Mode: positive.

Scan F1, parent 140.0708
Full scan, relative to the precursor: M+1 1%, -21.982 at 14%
• 59.8994/6
• 79.0179/6
• 79.0443/6
• 79.0842/8
• 94.0659/63 (C6H8N+ (CH2O2 lost))
• 104.0502/8
• 107.8662/6
• 109.0526/41 (C6H7NO+•)
• 110.0604/38 (C6H8NO+ (CH2O lost))
• 122.0603/284 (C7H8NO+ (H2O lost))
• 123.0690/7
• 140.0706/999 (precursor)
Interpretation: Likely formula C7H9NO2 ([M+H]+, ion C7H10NO2+). RT 4.8 min.

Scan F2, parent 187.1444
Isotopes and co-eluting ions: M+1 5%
• 57.0343/41 (C3H5O+)
• 60.0452/37 (C2H6NO+)
• 62.0608/47 (C2H8NO+)
• 69.0707/69 (C5H9+)
• 72.0451/92 (C3H6NO+)
• 72.0815/446 (C4H10N+)
• 86.0971/563 (C5H12N+)
• 113.1075/73 (C6H13N2+ (C3H6O2 lost))
• 114.0917/685 (C6H12NO+ (C3H7NO lost))
• 127.1228/38 (C7H15N2+ (C2H4O2 lost))
• 128.1072/836 (C7H14NO+ (C2H5NO lost))
• 131.1181/903 (C6H15N2O+ (C3H4O lost))
• 145.1336/899 (C7H17N2O+ (C2H2O lost))
• 169.1337/55 (C9H17N2O+ (H2O lost))
• 187.1442/999 (precursor)
Interpretation: Likely formula C9H18N2O2 ([M+H]+, ion C9H19N2O2+). Class: Carboxylic acids and derivatives. RT 3.6 min.
Structure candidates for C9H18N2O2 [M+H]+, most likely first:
- N-(4-acetamidobutyl)propanamide, CCC(=O)NCCCCNC(C)=O (in silico), p=0.23
- none of these, p=0.77

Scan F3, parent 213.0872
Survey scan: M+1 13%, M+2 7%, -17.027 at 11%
• 70.0661/62 (C4H8N+)
• 77.9636/27
• 104.0500/114 (C7H6N+)
• 106.0655/32
• 109.0768/23
• 110.0796/46
• 124.0402/70 (C6H6NO2+ (C3H7NO2 lost))
• 125.0709/27
• 132.0445/90 (C8H6NO+ (CH7NO3 lost))
• 134.0242/54 (C7H4NO2+ (C2H9NO2 lost))
• 136.0397/67 (C7H6NO2+ (C2H7NO2 lost))
• 150.0554/115 (C8H8NO2+ (CH5NO2 lost))
• 152.0347/22
• 152.0707/24
• 168.0300/32
• 178.0499/644 (C9H8NO3+ (H2O + NH3 lost))
• 195.0764/176 (C9H11N2O3+ (H2O lost))
• 196.0605/999 (C9H10NO4+ (NH3 lost))
Interpretation: The ion is C9H13N2O4+. RT 6.4 min.

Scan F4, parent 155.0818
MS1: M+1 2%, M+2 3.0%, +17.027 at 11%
• 67.0551/16
• 68.0502/16
• 80.0500/38 (C5H6N+ (C2H5NO2 lost))
• 81.0707/18
• 82.0659/41 (C5H8N+ (C2H3NO2 lost))
• 95.0497/43 (C6H7O+ (CH4N2O lost))
• 95.0609/41 (C5H7N2+ (C2H4O2 lost))
• 98.9848/98
• 107.0609/98 (C6H7N2+ (CH4O2 lost))
• 108.0686/215 (C6H8N2+•)
• 109.0763/136 (C6H9N2+ (CH2O2 lost))
• 110.0604/69 (C6H8NO+ (CH3NO lost))
• 114.0916/32
• 124.0633/48
• 125.0712/125 (C6H9N2O+ (CH2O lost))
• 137.0710/673 (C7H9N2O+ (H2O lost))
• 155.0815/999 (precursor)
Interpretation: The ion is C7H11N2O2+. RT 4.5 min.

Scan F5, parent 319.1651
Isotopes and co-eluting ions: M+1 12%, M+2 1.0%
• 79.0549/130 (C6H7+)
• 91.0548/48 (C7H7+)
• 93.0704/89 (C7H9+)
• 106.0656/398 (C7H8N+)
• 107.0734/79
• 120.0809/82 (C8H10N+)
• 124.0759/50 (C7H10NO+)
• 132.0809/59 (C9H10N+)
• 134.0603/193 (C8H8NO+)
• 148.0758/889 (C9H10NO+)
• 166.0863/999 (C9H12NO2+)
• 194.0813/561 (C10H12NO3+)
• 231.1495/35
• 259.1444/41 (C15H19N2O2+ (C2H4O2 lost))
• 273.1597/409 (C16H21N2O2+ (CH2O2 lost))
• 291.1701/120 (C16H23N2O3+ (CO lost))
• 301.1545/587 (C17H21N2O3+ (H2O lost))
• 319.1653/542 (precursor)
Interpretation: Likely formula C17H22N2O4 ([M+H]+, ion C17H23N2O4+). RT 3.6 min.

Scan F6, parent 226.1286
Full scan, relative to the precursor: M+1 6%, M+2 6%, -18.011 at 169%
• 55.0551/21
• 69.0342/329 (C4H5O+)
• 71.0612/33
• 81.0342/216 (C5H5O+)
• 83.0502/22
• 93.0548/20
• 99.0446/999 (C5H7O2+)
• 107.8695/24
• 111.0448/147 (C6H7O2+)
• 116.0707/22
• 117.0550/184 (C5H9O3+)
• 122.0582/31
• 126.0550/32
• 164.0695/27
• 173.0805/60 (C8H13O4+ (2 H2O + NH3 lost))
• 182.1287/26
• 208.0968/105
Interpretation: Likely formula C8H16O6 ([M+NH4]+, ion C8H20NO6+). RT 6.4 min.

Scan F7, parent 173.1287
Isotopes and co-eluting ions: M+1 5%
• 60.0453/29
• 72.0452/62 (C3H6NO+)
• 72.0816/371 (C4H10N+)
• 113.1079/81 (C6H13N2+ (C2H4O2 lost))
• 114.0917/999 (C6H12NO+ from *CCCCNC(C)=O)
• 131.1181/821 (C6H15N2O+ (C2H2O lost))
• 155.1181/24 (C8H15N2O+ (H2O lost))
• 173.1286/369 (precursor)
Interpretation: [M+H]+, C8H16N2O2, CC(=O)NCCCCNC(C)=O, N-(4-acetamidobutyl)acetamide [level 2]. RT 3.7 min.

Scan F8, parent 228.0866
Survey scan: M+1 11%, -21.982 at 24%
• 72.9987/9
• 83.0632/10
• 83.0956/10
• 90.9003/9
• 90.9702/11
• 94.0657/9
• 108.0813/73 (C7H10N+)
• 136.0758/246 (C8H10NO+ (C2H4O4 lost))
• 138.0551/75 (C7H8NO2+ (C3H6O3 lost))
• 152.0705/152 (C8H10NO2+ (C2H4O3 lost))
• 153.0785/32 (C8H11NO2+•)
• 154.9608/11
• 164.0705/33 (C9H10NO2+ (CH2O2 + H2O lost))
• 182.0808/198 (C9H12NO3+ (CH2O2 lost))
• 182.1183/31
• 210.0761/85 (C10H12NO4+ (H2O lost))
• 210.1125/27
• 228.0865/999 (precursor)
Interpretation: Likely formula C10H13NO5 ([M+H]+, ion C10H14NO5+). RT 5.9 min.

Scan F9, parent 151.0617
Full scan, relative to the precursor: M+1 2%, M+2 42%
• 55.0299/14 (C2H3N2+ (C4H4N2O lost))
• 82.0405/21 (C3H4N3+ (C3H3NO lost))
• 92.0250/14 (C4H2N3+ (C2H5NO lost))
• 107.0244/12 (C5H3N2O+ (CH4N2 lost))
• 108.0561/40 (C5H6N3+ (HNCO lost))
• 110.0353/76 (C4H4N3O+ (C2H3N lost))
• 133.0509/50 (C6H5N4+ (H2O lost))
• 134.0352/14 (C6H4N3O+ (NH3 lost))
• 151.0616/999 (precursor)
Interpretation: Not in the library, but it fragments like Hypoxanthine (O=c1[nH]cnc2[nH]cnc12) offset by +14.0157 = +CH2. Ion C6H7N4O+, neutral C6H6N4O. Suggests one more CH2 (methylated form or homolog). RT 6.1 min.

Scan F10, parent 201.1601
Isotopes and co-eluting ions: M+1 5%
• 58.9322/45
• 72.0815/370 (C4H10N+)
• 75.0989/46
• 81.9172/47
• 81.9272/64
• 81.9518/45
• 86.0974/404 (C5H12N+)
• 91.0546/45 (C7H7+)
• 114.0551/46 (C5H8NO2+ (C5H13N lost))
• 114.0917/595 (C6H12NO+ (C4H9NO lost))
• 119.0856/79 (C9H11+ (CH10N2O2 lost))
• 128.1072/319 (C7H14NO+ (C3H7NO lost))
• 131.1181/999 (C6H15N2O+ (C4H6O lost))
• 137.0961/165 (C9H13O+ (CH8N2O lost))
• 142.1228/335 (C8H16NO+ (C2H5NO lost))
• 145.1336/592 (C7H17N2O+ (C3H4O lost))
• 159.1494/318 (C8H19N2O+ (C2H2O lost))
• 201.1599/971 (precursor)
Interpretation: Likely formula C10H20N2O2 ([M+H]+, ion C10H21N2O2+). Class: Carboxylic acids and derivatives. RT 3.5 min.
Structure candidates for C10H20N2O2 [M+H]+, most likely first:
- CCC(=O)NCCCCCNC(C)=O (in silico), p=0.12
- none of these, p=0.88

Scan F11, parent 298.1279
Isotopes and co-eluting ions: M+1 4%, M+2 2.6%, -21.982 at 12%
• 79.0547/21
• 87.0321/93
• 91.0548/118 (C7H7+)
• 103.0548/99 (C8H7+)
• 105.0707/78 (C8H9+)
• 120.0810/110 (C8H10N+)
• 130.0656/60 (C9H8N+)
• 131.0581/40
• 132.0811/48 (C9H10N+)
• 144.0810/42 (C10H10N+)
• 216.1022/43 (C13H14NO2+ (CH6O4 lost))
• 234.1124/296 (C13H16NO3+ (CH2O2 + H2O lost))
• 252.1236/68 (C13H18NO4+ (CH2O2 lost))
• 262.1075/339 (C14H16NO4+ (2 H2O lost))
• 280.1179/999 (C14H18NO5+ (H2O lost))
• 298.1277/297 (precursor)
Interpretation: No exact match. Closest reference: a known compound, O=CC(NC(Cc1ccccc1)C(=O)O)C(O)C(O)C(O)CO ([M+H]+ 328.1391), shifted by -30.0106 (-CH2O). So [M+H]+ of C14H19NO6. Treat the relationship as a lead only. RT 5.5 min.

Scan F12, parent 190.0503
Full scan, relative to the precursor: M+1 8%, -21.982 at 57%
• 77.9397/11
• 79.0867/13
• 79.1006/14
• 79.1095/13
• 86.0610/17
• 89.0390/17
• 107.8754/19
• 116.0499/365 (C8H6N+ (C2H2O3 lost))
• 116.0707/40
• 130.0655/71
• 144.0445/194 (C9H6NO+ (CH2O2 lost))
• 144.1022/19
• 144.1386/113
• 149.0238/12
• 162.0551/505 (C9H8NO2+ (CO lost))
• 172.0969/129
• 173.0935/18
• 190.0502/999 (precursor)
Interpretation: Likely formula C10H7NO3 ([M+H]+, ion C10H8NO3+). RT 5.2 min.
Structure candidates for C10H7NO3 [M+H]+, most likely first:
- Kynurenic acid, O=C(O)c1cc(=O)c2ccccc2[nH]1, p=0.36
- 8-hydroxy-2-quinolinecarboxylic acid, O=C(O)c1ccc2cccc(O)c2n1, p=0.05
- none of these, p=0.59

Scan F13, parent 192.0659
• 55.0187/48 (C3H3O+)
• 85.0654/26
• 86.0607/172
• 100.0761/21
• 102.0375/25
• 105.0009/107
• 118.0654/21
• 128.0497/152 (C9H6N+ (CH2O2 + H2O lost))
• 132.0479/292
• 133.0318/83
• 146.0602/999 (C9H8NO+ (CH2O2 lost))
• 151.0616/67
• 174.0562/203 (C10H8NO2+ (H2O lost))
• 174.1121/22
• 192.0663/43 (precursor)
Interpretation: Likely formula C10H9NO3 ([M+H]+, ion C10H10NO3+). RT 5.4 min.
Structure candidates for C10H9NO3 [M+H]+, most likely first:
- (2-oxo-2,3-dihydro-1H-indol-3-yl)acetic acid, O=C(O)CC1C(O)=Nc2ccccc21, p=0.25
- 5-hydroxyindole-3-acetic acid, O=C(O)Cc1c[nH]c2ccc(O)cc12, p=0.04
- none of these, p=0.71

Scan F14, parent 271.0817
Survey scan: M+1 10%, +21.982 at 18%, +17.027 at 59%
• 55.0189/74 (C3H3O+)
• 95.0500/69 (C6H7O+)
• 101.0241/72 (C4H5O3+)
• 123.0447/73 (C7H7O2+)
• 127.0393/999 (C6H7O3+)
• 151.0394/160 (C8H7O3+)
• 153.0549/75 (C8H9O3+)
• 165.0549/421 (C9H9O3+)
• 179.0704/99 (C10H11O3+ (C2H4O4 lost))
• 183.0652/220 (C9H11O4+ (C3H4O3 lost))
• 193.0494/232 (C10H9O4+ (C2H6O3 lost))
• 207.0653/144 (C11H11O4+ (CH2O2 + H2O lost))
• 211.0608/102 (C10H11O5+ (C2H4O2 lost))
• 225.0765/307 (C11H13O5+ (CH2O2 lost))
• 235.0604/326 (C12H11O5+ (2 H2O lost))
• 243.0861/142 (C11H15O6+ (CO lost))
• 253.0708/386 (C12H13O6+ (H2O lost))
• 271.0812/287 (precursor)
Interpretation: Likely formula C12H14O7 ([M+H]+, ion C12H15O7+). RT 4.2 min.

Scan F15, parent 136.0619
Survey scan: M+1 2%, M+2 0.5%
• 92.0249/10 (C4H2N3+ (CH4N2 lost))
• 94.0404/18 (C4H4N3+ (CH2N2 lost))
• 119.0355/104 (C5H3N4+ (NH3 lost))
• 136.0619/999 (precursor)
Interpretation: The ion is C5H6N5+. RT 6.3 min.

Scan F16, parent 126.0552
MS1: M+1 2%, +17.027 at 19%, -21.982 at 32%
• 53.0396/9 (C4H5+ (C2H3NO2 lost))
• 68.0501/10 (C4H6N+ (C2H2O2 lost))
• 77.9425/7
• 78.0344/13 (C5H4N+ (CH4O2 lost))
• 80.0502/138 (C5H6N+ (CH2O2 lost))
• 82.0570/14
• 84.0453/10 (C4H6NO+ (C2H2O lost))
• 85.9718/7
• 86.0389/7
• 86.0448/12
• 86.0502/7
• 96.0450/144 (C5H6NO+ (CH2O lost))
• 98.0514/8
• 99.0938/9
• 100.0965/7
• 108.0449/214 (C6H6NO+ (H2O lost))
• 109.0524/23 (C6H7NO+•)
• 126.0552/999 (precursor)
Interpretation: The ion is C6H8NO2+. RT 5.3 min.

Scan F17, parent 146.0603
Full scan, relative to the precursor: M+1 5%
• 91.0549/293 (C7H7+ (C2HNO lost))
• 117.0576/88
• 118.0655/999 (C8H8N+ (CO lost))
• 146.0602/584 (precursor)
Interpretation: The ion is C9H8NO+. RT 3.7 min.

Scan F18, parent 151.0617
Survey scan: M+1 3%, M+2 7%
• 81.0454/42 (C4H5N2+ (C2H2N2O lost))
• 86.1046/5
• 89.0603/5
• 97.0401/15 (C4H5N2O+ (C2H2N2 lost))
• 108.0433/5 (C4H4N4+•)
• 108.0557/6 (C5H6N3+ (HNCO lost))
• 124.0508/22 (C5H6N3O+ (HCN lost))
• 133.0767/15
• 136.0376/48 (C5H4N4O+•)
• 151.0615/999 (precursor)
Interpretation: The ion is C6H7N4O+. RT 4.6 min.

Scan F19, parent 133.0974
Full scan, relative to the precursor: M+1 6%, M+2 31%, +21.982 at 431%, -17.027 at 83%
• 55.0551/863 (C4H7+ (CH6N2O2 lost))
• 58.9368/200
• 72.0814/417 (C4H10N+ (CH3NO2 lost))
• 73.0404/411 (C2H5N2O+ (C3H8O lost))
• 73.0656/999 (C4H9O+ (CH4N2O lost))
• 77.9422/183
• 85.9830/223
• 86.0705/252
• 86.0958/238
• 86.1018/253
• 90.0920/375 (C4H12NO+ (HNCO lost))
• 98.0601/321 (C5H8NO+ (H2O + NH3 lost))
• 115.0867/902 (C5H11N2O+ (H2O lost))
Interpretation: Likely formula C5H12N2O2 ([M+H]+, ion C5H13N2O2+). Class: Carboximidic acids and derivatives. RT 5.6 min.
Structure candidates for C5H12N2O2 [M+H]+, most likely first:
- 4-hydroxybutylurea, NC(=O)NCCCCO (in silico), p=0.19
- none of these, p=0.81

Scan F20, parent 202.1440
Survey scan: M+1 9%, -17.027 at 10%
• 70.0660/74 (C4H8N+)
• 86.0972/105 (C5H12N+)
• 100.0766/68 (C5H10NO+)
• 156.1384/999 (C9H18NO+ (CH2O2 lost))
• 202.1438/340 (precursor)
Interpretation: Likely formula C10H19NO3 ([M+H]+, ion C10H20NO3+). Class: Carboxylic acids and derivatives. RT 3.6 min.
Structure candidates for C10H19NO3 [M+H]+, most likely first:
- CC(=O)C(C)NC(CC(C)C)C(=O)O (in silico), p=0.08
- CCC(C)C(NC(C)C(C)=O)C(=O)O (in silico), p=0.07
- none of these, p=0.85

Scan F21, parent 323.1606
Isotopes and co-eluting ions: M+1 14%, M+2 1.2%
• 79.0549/42 (C6H7+)
• 81.0580/54
• 91.0546/35
• 96.0812/49 (C6H10N+)
• 124.0759/371 (C7H10NO+)
• 136.0757/301 (C8H10NO+)
• 164.0707/423 (C9H10NO2+)
• 182.0813/999 (C9H12NO3+)
• 306.1347/37
• 323.1591/128 (precursor)
Interpretation: Best ion formula, uncertain: C16H23N2O5+. RT 3.8 min.

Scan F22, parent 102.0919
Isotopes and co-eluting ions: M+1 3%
• 56.0504/43 (C3H6N+ (C2H6O lost))
• 57.0344/236 (C3H5O+ (C2H7N lost))
• 57.0709/158 (C4H9+ (CH3NO lost))
• 58.0660/46 (C3H8N+ (C2H4O lost))
• 58.9325/34
• 67.0551/243 (C5H7+ (H2O + NH3 lost))
• 69.9889/28
• 72.9346/32
• 72.9515/29
• 75.9135/34
• 75.9389/45
• 76.0521/29
• 76.0707/39
• 77.9403/41
• 82.9868/35
• 84.0814/999 (C5H10N+ (H2O lost))
• 85.0654/473 (C5H9O+ (NH3 lost))
• 102.0919/765 (precursor)
Interpretation: The ion is C5H12NO+. RT 5.1 min.

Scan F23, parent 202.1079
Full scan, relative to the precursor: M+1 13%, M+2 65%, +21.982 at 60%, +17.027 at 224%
• 58.0661/86 (C3H8N+)
• 70.0295/32 (C3H4NO+)
• 78.0641/29
• 82.0660/31 (C5H8N+)
• 84.0454/32 (C4H6NO+)
• 86.0970/128 (C5H12N+)
• 113.0598/32 (C6H9O2+ (C3H7NO2 lost))
• 114.0556/36 (C5H8NO2+ (C4H8O2 lost))
• 116.0344/44 (C4H6NO3+ (C5H10O lost))
• 124.0762/29 (C7H10NO+ (C2H6O3 lost))
• 156.0660/79 (C7H10NO3+ (C2H6O lost))
• 156.1025/96 (C8H14NO2+ (CH2O2 lost))
• 160.0622/29
• 160.0977/35 (C7H14NO3+ (C2H2O lost))
• 166.0878/32
• 184.0605/77
• 184.0969/422 (C9H14NO3+ (H2O lost))
• 202.1079/999 (precursor)
Interpretation: The ion is C9H16NO4+. RT 6.2 min.

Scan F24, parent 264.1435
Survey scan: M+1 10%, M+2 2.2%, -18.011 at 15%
• 61.0117/21
• 69.0708/28
• 81.0341/25
• 86.0971/63 (C5H12N+)
• 87.0322/110
• 95.0610/28
• 98.0969/21
• 131.0582/44
• 174.1031/67
• 182.1178/43 (C10H16NO2+ (CH6O4 lost))
• 200.1280/341 (C10H18NO3+ (CH2O2 + H2O lost))
• 218.1388/216 (C10H20NO4+ (CH2O2 lost))
• 220.1089/26
• 228.1234/350 (C11H18NO4+ (2 H2O lost))
• 246.0884/200
• 246.1335/999 (C11H20NO5+ (H2O lost))
• 264.1451/215 (precursor)
Interpretation: Likely formula C11H21NO6 ([M+H]+, ion C11H22NO6+). Class: Carboxylic acids and derivatives. RT 6.5 min.
Structure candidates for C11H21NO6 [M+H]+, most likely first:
- CC(C)CC(NCC(=O)C(O)C(O)CO)C(=O)O, p=0.19
- CC(C)CC(NCC1(O)OCC(O)C1O)C(=O)O (in silico), p=0.11
- CCC(C)C(NCC(=O)C(O)C(O)CO)C(=O)O, p=0.04
- none of these, p=0.66

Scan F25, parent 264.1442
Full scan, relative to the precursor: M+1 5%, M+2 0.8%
• 59.0374/28
• 86.0971/76 (C5H12N+)
• 87.0321/97
• 88.0399/20 (C3H6NO2+)
• 98.0969/21 (C6H12N+)
• 131.0578/45
• 132.1018/36 (C6H14NO2+)
• 182.1167/54
• 186.0582/26
• 200.1282/378 (C10H18NO3+ (CH2O2 + H2O lost))
• 210.1121/20 (C11H16NO3+ (3 H2O lost))
• 218.1388/195 (C10H20NO4+ (CH2O2 lost))
• 228.1230/303 (C11H18NO4+ (2 H2O lost))
• 246.1337/999 (C11H20NO5+ (H2O lost))
• 264.1449/125 (precursor)
Interpretation: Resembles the [M+H]+ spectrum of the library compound (CC(C)CC(NC(C=O)C(O)C(O)C(O)CO)C(=O)O, m/z 294.1547); the precursor differs by -CH2O. So [M+H]+ of C11H21NO6. Treat the relationship as a lead only. RT 5.6 min.

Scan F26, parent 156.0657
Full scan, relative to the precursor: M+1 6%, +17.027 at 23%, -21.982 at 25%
• 55.0188/93 (C3H3O+)
• 60.0452/112 (C2H6NO+ (C5H4O2 lost))
• 65.0394/105 (C5H5+ (C2H5NO3 lost))
• 68.0503/48 (C4H6N+ (C3H4O3 lost))
• 69.0343/25
• 78.0195/21
• 82.0657/60 (C5H8N+ (C2H2O3 lost))
• 86.0608/95 (C4H8NO+ (C3H2O2 lost))
• 96.0449/259 (C5H6NO+ (C2H4O2 lost))
• 97.0288/151 (C5H5O2+ (C2H5NO lost))
• 109.0527/132 (C6H7NO+•)
• 110.0603/260 (C6H8NO+ (CH2O2 lost))
• 110.0715/57
• 114.0552/785 (C5H8NO2+ (C2H2O lost))
• 115.0505/214
• 138.0549/999 (C7H8NO2+ (H2O lost))
• 156.0654/571 (precursor)
Interpretation: The ion is C7H10NO3+. RT 6.3 min.

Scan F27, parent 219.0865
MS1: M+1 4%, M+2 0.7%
• 127.0392/999 (C6H7O3+ (C3H8O3 lost))
• 145.0496/226 (C6H9O4+ (C3H6O2 lost))
• 160.0757/134
• 201.0756/37
• 219.0859/42 (precursor)
Interpretation: Likely formula C9H14O6 ([M+H]+, ion C9H15O6+). RT 3.9 min.

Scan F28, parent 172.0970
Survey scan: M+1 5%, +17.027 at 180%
• 55.0554/21
• 69.0583/32
• 82.0660/28
• 83.0739/92
• 84.0815/105 (C5H10N+ (C3H4O3 lost))
• 86.0609/25
• 98.0973/20
• 126.0916/999 (C7H12NO+ (CH2O2 lost))
• 154.0863/32
• 172.0967/728 (precursor)
Interpretation: Likely formula C8H13NO3 ([M+H]+, ion C8H14NO3+). RT 6.1 min.

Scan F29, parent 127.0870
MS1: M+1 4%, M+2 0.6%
• 68.0501/42 (C4H6N+ (C2H5NO lost))
• 70.0297/9 (C3H4NO+ (C3H7N lost))
• 77.9390/6
• 78.0529/7
• 95.0246/11
• 95.0610/23 (C5H7N2+ (CH4O lost))
• 96.0687/185
• 97.0759/11 (C5H9N2+ (CH2O lost))
• 107.8795/6
• 109.0283/6
• 109.0406/6
• 109.0766/191 (C6H9N2+ (H2O lost))
• 110.0240/24
• 127.0868/999 (precursor)
Interpretation: Likely formula C6H10N2O ([M+H]+, ion C6H11N2O+). RT 4.5 min.
Structure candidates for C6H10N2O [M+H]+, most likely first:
- 2-(1-methylimidazol-2-yl)ethanol, Cn1ccnc1CCO, p=0.16
- 2-(1-methylimidazol-4-yl)ethanol, Cn1cnc(CCO)c1, p=0.04
- none of these, p=0.80

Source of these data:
Organism: Homo sapiens
Mass spectrometer: Thermo Q Exactive HF hybrid Orbitrap
Study design: Global polar stool metabolomics in children at high risk of peanut allergy, comparing those who developed peanut allergy with those who stayed tolerant. Stool was sampled in infancy and again in mid-childhood from the same children.
Sample metadata: clinical group: peanut allergic; material: feces; chromatography: HILIC; SeQuant ZIC-pHILIC (150 x 2.1 mm,5um); allergic infant: Allergic 8 yrs
Dataset: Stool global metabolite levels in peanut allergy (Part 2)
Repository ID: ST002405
